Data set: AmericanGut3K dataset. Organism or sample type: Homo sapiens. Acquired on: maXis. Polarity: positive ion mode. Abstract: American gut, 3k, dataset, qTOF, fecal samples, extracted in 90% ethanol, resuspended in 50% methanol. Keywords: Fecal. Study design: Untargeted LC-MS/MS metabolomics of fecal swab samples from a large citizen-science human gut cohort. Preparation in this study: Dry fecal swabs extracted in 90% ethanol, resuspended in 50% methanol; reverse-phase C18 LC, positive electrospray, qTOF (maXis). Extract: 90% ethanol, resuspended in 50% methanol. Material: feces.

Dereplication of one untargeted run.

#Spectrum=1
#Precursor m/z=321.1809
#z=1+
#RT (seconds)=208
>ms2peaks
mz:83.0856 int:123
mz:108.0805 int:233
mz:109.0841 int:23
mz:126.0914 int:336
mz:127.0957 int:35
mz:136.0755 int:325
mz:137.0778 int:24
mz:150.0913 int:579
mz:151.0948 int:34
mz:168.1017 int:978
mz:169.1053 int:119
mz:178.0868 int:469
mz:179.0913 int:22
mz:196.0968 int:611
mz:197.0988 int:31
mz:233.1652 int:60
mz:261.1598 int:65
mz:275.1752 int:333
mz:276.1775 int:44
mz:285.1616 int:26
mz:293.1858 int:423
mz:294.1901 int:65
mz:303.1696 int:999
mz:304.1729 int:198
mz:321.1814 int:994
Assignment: The ion is C17H25N2O4+. (p = 1.00).
Fragment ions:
  83.0856 = C6H11+
  108.0805 = C7H10N+
  126.0914 = C7H12NO+
  136.0755 = C8H10NO+
  150.0913 = C9H12NO+
  168.1017 = C9H14NO2+
  178.0868 = C10H12NO2+
  196.0968 = C10H14NO3+
  233.1652 = C14H21N2O+
  261.1598 = C15H21N2O2+
  275.1752 = C16H23N2O2+
  293.1858 = C16H25N2O3+
  303.1696 = C17H23N2O3+
  321.1814 = C17H25N2O4+ (precursor)

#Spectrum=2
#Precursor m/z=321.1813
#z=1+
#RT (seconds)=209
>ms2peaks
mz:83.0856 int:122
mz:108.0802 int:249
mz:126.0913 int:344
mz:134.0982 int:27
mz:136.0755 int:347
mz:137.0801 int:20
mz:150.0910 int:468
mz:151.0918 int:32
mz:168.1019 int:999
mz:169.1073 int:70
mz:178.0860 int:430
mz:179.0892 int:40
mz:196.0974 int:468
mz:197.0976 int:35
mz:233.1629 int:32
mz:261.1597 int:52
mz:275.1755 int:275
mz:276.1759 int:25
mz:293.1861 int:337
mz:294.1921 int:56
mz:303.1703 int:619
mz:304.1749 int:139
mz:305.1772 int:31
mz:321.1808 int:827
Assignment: Ion C17H25N2O4+, likely [M+H]+ of C17H24N2O4; structure open. (p = 0.91).
Fragment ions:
  83.0856 = C6H11+
  108.0802 = C7H10N+
  126.0913 = C7H12NO+
  136.0755 = C8H10NO+
  150.0910 = C9H12NO+
  168.1019 = C9H14NO2+
  178.0860 = C10H12NO2+
  261.1597 = C15H21N2O2+
  275.1755 = C16H23N2O2+
  293.1861 = C16H25N2O3+
  303.1703 = C17H23N2O3+
  321.1808 = C17H25N2O4+ (precursor)

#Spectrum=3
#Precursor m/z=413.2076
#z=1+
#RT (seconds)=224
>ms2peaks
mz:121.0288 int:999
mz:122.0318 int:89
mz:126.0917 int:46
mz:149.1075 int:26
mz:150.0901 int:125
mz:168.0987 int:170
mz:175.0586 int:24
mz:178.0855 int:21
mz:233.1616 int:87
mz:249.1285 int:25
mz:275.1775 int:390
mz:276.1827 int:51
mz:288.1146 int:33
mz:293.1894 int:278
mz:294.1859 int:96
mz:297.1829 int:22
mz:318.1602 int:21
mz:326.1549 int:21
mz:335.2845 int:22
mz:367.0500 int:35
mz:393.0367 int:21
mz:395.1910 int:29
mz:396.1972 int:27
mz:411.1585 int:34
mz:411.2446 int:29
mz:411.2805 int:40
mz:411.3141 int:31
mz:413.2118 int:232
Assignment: The ion is C23H29N2O5+. (p = 0.97).
Fragment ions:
  121.0288 = C7H5O2+
  126.0917 = C7H12NO+
  150.0901 = C9H12NO+
  293.1894 = C21H25O+

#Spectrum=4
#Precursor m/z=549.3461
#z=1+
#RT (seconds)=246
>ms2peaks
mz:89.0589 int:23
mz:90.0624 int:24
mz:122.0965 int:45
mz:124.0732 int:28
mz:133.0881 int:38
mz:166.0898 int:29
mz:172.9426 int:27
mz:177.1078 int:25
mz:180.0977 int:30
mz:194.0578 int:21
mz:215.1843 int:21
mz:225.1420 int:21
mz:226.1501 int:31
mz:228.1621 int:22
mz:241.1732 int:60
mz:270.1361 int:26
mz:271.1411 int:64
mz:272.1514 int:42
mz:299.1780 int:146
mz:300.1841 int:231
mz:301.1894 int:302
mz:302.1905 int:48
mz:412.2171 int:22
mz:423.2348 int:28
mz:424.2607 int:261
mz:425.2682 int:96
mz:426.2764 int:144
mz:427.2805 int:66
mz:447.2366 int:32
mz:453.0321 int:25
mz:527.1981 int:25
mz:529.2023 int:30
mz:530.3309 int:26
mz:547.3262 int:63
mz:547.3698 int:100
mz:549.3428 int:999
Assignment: Ion C32H45N4O4+, likely [M+H]+ of C32H44N4O4; structure open. Likely class: Tetrapyrroles and derivatives. (p = 0.90).
Fragment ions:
  122.0965 = C8H12N+
  180.0977 = C5H14N3O4+
  272.1514 = C16H20N2O2+•
  299.1780 = C23H23+
  301.1894 = C18H25N2O2+
  424.2607 = C27H36O4+•
  425.2682 = C27H37O4+
  447.2366 = C26H31N4O3+
  549.3428 = C32H45N4O4+ (precursor)

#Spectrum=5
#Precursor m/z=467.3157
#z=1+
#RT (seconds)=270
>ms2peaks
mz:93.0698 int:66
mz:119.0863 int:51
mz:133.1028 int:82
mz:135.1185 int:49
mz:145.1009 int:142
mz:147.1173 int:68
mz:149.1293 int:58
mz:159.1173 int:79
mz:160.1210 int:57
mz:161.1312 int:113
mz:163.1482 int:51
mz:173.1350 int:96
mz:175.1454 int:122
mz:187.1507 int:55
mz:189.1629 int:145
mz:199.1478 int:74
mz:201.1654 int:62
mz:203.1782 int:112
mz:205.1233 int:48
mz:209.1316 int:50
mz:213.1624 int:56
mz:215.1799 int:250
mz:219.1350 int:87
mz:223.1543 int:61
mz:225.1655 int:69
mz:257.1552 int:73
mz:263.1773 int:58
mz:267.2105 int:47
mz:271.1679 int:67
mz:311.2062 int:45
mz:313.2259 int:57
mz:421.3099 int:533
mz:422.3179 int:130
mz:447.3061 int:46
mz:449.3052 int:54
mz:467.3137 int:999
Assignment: The ion is C30H43O4+. (p = 0.99).
Fragment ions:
  93.0698 = C7H9+
  145.1009 = C11H13+
  147.1173 = C11H15+
  159.1173 = C12H15+
  161.1312 = C12H17+
  163.1482 = C12H19+
  189.1629 = C14H21+
  199.1478 = C15H19+
  203.1782 = C15H23+
  209.1316 = C16H17+
  213.1624 = C16H21+
  267.2105 = C20H27+
  271.1679 = C18H23O2+
  421.3099 = C29H41O2+
  422.3179 = C29H42O2+•
  449.3052 = C30H41O3+
  467.3137 = C30H43O4+ (precursor)

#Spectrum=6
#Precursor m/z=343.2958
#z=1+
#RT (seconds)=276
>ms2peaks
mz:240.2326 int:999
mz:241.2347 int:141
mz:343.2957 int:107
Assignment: The ion is C19H39N2O3+. Likely class: Carboxylic acids and derivatives. (p = 1.00).
Fragment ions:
  240.2326 = C15H30NO+
  343.2957 = C19H39N2O3+ (precursor)

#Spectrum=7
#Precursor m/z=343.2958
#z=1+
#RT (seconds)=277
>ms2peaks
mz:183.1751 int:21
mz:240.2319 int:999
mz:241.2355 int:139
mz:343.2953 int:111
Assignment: The ion is C19H39N2O3+. Likely class: Carboxylic acids and derivatives. (p = 1.00).
Fragment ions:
  240.2319 = C15H30NO+
  343.2953 = C19H39N2O3+ (precursor)

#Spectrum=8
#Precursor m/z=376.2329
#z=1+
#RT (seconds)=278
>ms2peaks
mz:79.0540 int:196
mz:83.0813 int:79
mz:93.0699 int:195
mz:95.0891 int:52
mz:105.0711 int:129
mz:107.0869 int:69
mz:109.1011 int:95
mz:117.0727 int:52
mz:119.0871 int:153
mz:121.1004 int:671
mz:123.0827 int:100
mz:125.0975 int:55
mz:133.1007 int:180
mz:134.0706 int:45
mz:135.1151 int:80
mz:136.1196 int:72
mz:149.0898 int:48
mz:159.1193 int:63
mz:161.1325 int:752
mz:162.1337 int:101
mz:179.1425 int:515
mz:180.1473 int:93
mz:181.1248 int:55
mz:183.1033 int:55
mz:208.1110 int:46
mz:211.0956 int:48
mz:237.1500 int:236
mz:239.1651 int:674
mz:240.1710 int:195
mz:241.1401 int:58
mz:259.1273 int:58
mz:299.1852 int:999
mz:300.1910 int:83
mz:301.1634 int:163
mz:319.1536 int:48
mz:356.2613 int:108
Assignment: Ion C18H34NO7+, likely [M+NH4]+ of C18H30O7; structure open. (p = 0.97).
Fragment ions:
  79.0540 = C6H7+
  93.0699 = C7H9+
  109.1011 = C8H13+
  121.1004 = C9H13+
  133.1007 = C10H13+
  161.1325 = C12H17+
  179.1425 = C12H19O+
  299.1852 = C16H27O5+
  301.1634 = C15H25O6+
